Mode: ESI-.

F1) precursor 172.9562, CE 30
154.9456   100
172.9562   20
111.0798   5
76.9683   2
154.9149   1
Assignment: The ion is C7H3Cl2O-. May be an in-source fragment. (p = 0.96). Elutes at 1.5 min.

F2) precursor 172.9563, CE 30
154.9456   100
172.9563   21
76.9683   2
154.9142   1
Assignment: The ion is C7H3Cl2O-. May be an in-source fragment. (p = 0.97). Elutes at 1.6 min.

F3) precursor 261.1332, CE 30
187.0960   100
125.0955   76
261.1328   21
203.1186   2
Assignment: The ion is C12H21O6-. (p = 0.91). Elutes at 1.6 min.
Peaks: 261.1328: precursor | 187.0960: C9H15O4- (loss of C3H6O2)

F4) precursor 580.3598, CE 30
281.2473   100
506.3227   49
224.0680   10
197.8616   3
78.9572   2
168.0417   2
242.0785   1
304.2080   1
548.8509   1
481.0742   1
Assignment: The ion is C28H55NO9P-. Likely class: Glycerophospholipids. (p = 1.00). Elutes at 1.6 min.
Peaks: 506.3227: C25H49NO7P- (loss of C3H6O2) | 281.2473: C18H33O2- | 224.0680: C7H15NO5P-

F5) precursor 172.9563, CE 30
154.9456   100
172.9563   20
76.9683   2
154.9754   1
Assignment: The ion is C7H3Cl2O-. May be an in-source fragment. (p = 0.97). Elutes at 1.7 min.

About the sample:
Organism: Homo sapiens
Mass spectrometer: Thermo Q Exactive Plus Orbitrap
Sample metadata: material: jejunum lumen supernatant; time: time point 10; method: CSH, negative mode; factor: Time point 10
Project: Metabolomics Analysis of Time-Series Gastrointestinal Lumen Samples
